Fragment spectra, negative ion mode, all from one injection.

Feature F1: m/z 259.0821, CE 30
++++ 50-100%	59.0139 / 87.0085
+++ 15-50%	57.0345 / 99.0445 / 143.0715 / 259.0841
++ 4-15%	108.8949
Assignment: Composition C11H15O7-; not identified further. Estimated probability 0.99. Retention time: 12.9 min.
Peak assignments: m/z 259.0841 C11H15O7- (precursor); m/z 143.0715 C7H11O3-; m/z 99.0445 C5H7O2-; m/z 87.0085 C3H3O3-; m/z 59.0139 C2H3O2-; m/z 57.0345 C3H5O-

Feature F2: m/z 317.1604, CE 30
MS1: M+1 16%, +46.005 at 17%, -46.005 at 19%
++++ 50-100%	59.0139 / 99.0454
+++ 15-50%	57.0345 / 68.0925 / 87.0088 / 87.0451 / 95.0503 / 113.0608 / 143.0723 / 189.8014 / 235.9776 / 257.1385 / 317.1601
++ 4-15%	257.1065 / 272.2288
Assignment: Composition C15H25O7-; not identified further. Estimated probability 0.92. Retention time: 12.9 min.
Peak assignments: m/z 317.1601 C15H25O7- (precursor); m/z 257.1385 C13H21O5- (C2H4O2 lost); m/z 143.0723 C7H11O3-; m/z 113.0608 C6H9O2-; m/z 99.0454 C5H7O2-; m/z 95.0503 C6H7O-; m/z 87.0451 C4H7O2-; m/z 87.0088 C3H3O3-; m/z 59.0139 C2H3O2-; m/z 57.0345 C3H5O-

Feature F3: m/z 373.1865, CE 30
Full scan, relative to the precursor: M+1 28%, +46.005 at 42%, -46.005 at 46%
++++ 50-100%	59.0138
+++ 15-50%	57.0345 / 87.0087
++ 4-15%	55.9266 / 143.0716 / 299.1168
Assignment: Composition C18H29O8-; not identified further. Estimated probability 0.98. Retention time: 12.9 min.
Peak assignments: m/z 143.0716 C7H11O3-; m/z 87.0087 C3H3O3-; m/z 59.0138 C2H3O2-; m/z 57.0345 C3H5O-

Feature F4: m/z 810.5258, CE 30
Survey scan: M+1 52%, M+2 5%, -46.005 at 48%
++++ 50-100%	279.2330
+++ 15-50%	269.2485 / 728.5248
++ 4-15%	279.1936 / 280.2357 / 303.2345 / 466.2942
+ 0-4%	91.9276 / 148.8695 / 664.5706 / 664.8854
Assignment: Unassigned. Retention time: 12.9 min.

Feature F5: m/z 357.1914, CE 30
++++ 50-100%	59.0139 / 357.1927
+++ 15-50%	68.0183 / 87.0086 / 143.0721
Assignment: Composition C18H29O7-; not identified further. Estimated probability 0.94. Retention time: 12.9 min.
Peak assignments: m/z 357.1927 C18H29O7- (precursor); m/z 143.0721 C7H11O3-; m/z 87.0086 C3H3O3-; m/z 59.0139 C2H3O2-

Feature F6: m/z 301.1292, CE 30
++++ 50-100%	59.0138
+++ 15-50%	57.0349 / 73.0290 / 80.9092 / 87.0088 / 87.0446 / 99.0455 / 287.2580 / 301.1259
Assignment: Composition C14H21O7-; not identified further. Estimated probability 0.99. Retention time: 12.9 min.
Peak assignments: m/z 301.1259 C14H21O7- (precursor); m/z 99.0455 C5H7O2-; m/z 87.0446 C4H7O2-; m/z 87.0088 C3H3O3-; m/z 73.0290 C3H5O2-; m/z 59.0138 C2H3O2-; m/z 57.0349 C3H5O-

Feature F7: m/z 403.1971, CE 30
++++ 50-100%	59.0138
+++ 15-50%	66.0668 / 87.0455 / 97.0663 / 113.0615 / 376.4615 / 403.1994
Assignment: Composition C19H31O9-; not identified further. Estimated probability 0.99. Retention time: 12.9 min.
Peak assignments: m/z 403.1994 C19H31O9- (precursor); m/z 113.0615 C6H9O2-; m/z 97.0663 C6H9O-; m/z 87.0455 C4H7O2-; m/z 59.0138 C2H3O2-

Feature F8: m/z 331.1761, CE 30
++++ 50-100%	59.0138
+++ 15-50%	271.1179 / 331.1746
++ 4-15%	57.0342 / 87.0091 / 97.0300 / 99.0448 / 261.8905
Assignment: Composition C16H27O7-; not identified further. Estimated probability 0.98. Retention time: 12.9 min.
Peak assignments: m/z 331.1746 C16H27O7- (precursor); m/z 271.1179 C13H19O6- (C3H8O lost); m/z 99.0448 C5H7O2-; m/z 97.0300 C5H5O2-; m/z 87.0091 C3H3O3-; m/z 59.0138 C2H3O2-; m/z 57.0342 C3H5O-

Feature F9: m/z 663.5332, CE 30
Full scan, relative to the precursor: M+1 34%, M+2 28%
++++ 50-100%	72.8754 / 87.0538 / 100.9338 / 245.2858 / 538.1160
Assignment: Unknown. Retention time: 12.9 min.

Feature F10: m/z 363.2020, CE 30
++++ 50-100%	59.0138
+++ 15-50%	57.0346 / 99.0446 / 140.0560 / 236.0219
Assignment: Composition C17H31O8-; not identified further. Estimated probability 0.91. Retention time: 12.9 min.
Peak assignments: m/z 99.0446 C5H7O2-; m/z 59.0138 C2H3O2-; m/z 57.0346 C3H5O-

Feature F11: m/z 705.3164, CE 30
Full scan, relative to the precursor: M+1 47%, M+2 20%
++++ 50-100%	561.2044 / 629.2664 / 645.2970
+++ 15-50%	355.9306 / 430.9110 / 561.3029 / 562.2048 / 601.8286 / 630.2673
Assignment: No confident match or formula. Retention time: 13.0 min.

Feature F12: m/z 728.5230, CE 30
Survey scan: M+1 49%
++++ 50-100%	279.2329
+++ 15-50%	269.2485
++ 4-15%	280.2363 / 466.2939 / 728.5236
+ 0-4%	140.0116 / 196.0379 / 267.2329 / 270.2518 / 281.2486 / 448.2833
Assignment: [M-H]- of PE 17:0_18:2, C40H76NO8P (rule-based lipid annotation). Retention time: 13.0 min.
Peak assignments: m/z 728.5236 C40H75NO8P- (precursor); m/z 466.2939 C22H45NO7P-; m/z 279.2329 C18H31O2-; m/z 269.2485 C17H33O2-

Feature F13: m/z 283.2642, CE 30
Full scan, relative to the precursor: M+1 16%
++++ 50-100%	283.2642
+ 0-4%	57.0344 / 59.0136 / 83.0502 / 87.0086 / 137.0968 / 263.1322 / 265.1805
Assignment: Likely formula C18H36O2 ([M-H]-, ion C18H35O2-). Estimated probability 0.95. Retention time: 13.0 min.
Peak assignments: m/z 283.2642 C18H35O2- (precursor); m/z 137.0968 C9H13O-; m/z 83.0502 C5H7O-; m/z 59.0136 C2H3O2-; m/z 57.0344 C3H5O-

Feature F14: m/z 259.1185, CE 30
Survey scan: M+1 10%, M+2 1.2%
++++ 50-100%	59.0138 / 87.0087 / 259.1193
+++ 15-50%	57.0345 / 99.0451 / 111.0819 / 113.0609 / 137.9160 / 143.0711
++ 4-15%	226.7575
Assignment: Composition C12H19O6-; not identified further. Estimated probability 1.00. Retention time: 13.0 min.
Peak assignments: m/z 259.1193 C12H19O6- (precursor); m/z 143.0711 C7H11O3-; m/z 113.0609 C6H9O2-; m/z 111.0819 C7H11O-; m/z 99.0451 C5H7O2-; m/z 87.0087 C3H3O3-; m/z 59.0138 C2H3O2-; m/z 57.0345 C3H5O-

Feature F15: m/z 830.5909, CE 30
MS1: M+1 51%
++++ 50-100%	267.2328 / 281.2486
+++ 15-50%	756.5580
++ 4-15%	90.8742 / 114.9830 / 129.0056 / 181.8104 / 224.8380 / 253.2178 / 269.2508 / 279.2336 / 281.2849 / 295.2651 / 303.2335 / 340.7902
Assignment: Head-group and chain ions give phosphatidylcholine: PC 17:1_18:1, C43H82NO8P, [M+CH3COO]-. Retention time: 13.0 min.
Peak assignments: m/z 303.2335 C20H31O2-; m/z 295.2651 C19H35O2-; m/z 281.2849 C19H37O-; m/z 281.2486 C18H33O2-; m/z 279.2336 C18H31O2-; m/z 267.2328 C17H31O2-; m/z 253.2178 C16H29O2-

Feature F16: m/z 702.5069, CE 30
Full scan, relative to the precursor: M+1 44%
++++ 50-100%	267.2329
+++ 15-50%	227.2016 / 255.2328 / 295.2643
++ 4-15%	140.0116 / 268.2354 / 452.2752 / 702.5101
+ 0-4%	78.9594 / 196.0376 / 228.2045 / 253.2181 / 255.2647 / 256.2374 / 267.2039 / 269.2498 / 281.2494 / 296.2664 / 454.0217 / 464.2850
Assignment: phosphatidylethanolamine; PE 33:1; C38H74NO8P; [M-H]-. Retention time: 13.0 min.
Peak assignments: m/z 702.5101 C38H73NO8P- (precursor); m/z 295.2643 C19H35O2-; m/z 267.2329 C17H31O2-; m/z 255.2328 C16H31O2-; m/z 227.2016 C14H27O2-; m/z 140.0116 C2H7NO4P-

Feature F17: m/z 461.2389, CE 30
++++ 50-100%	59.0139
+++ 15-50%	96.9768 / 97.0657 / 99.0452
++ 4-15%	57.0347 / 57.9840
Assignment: Composition C22H37O10-; not identified further. Estimated probability 0.96. Retention time: 13.0 min.
Peak assignments: m/z 99.0452 C5H7O2-; m/z 97.0657 C6H9O-; m/z 59.0139 C2H3O2-; m/z 57.0347 C3H5O-

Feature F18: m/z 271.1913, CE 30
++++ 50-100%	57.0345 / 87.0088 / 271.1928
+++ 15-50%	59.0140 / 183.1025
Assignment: Composition C15H27O4-; not identified further. Estimated probability 0.97. Retention time: 13.0 min.
Peak assignments: m/z 271.1928 C15H27O4- (precursor); m/z 183.1025 C10H15O3- (C5H12O lost); m/z 87.0088 C3H3O3-; m/z 59.0140 C2H3O2-; m/z 57.0345 C3H5O-

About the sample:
Organism or sample type: Caenorhabditis elegans
Instrument: Thermo Orbitrap ID-X Tribrid
Sample: method: negative mode lipidomics, C18; time: day 1 adult; genotype: osm-8(dr170) ptr-23(dr180) double mutant; medium: NGM plates with OP50, 51 mM NaCl; material: whole worms (day 1 adults); chromatography: Reversed phase; Thermo Accucore Vanquish C18+ UHPLC (100 x 2.1mm, 1.5um)
Title: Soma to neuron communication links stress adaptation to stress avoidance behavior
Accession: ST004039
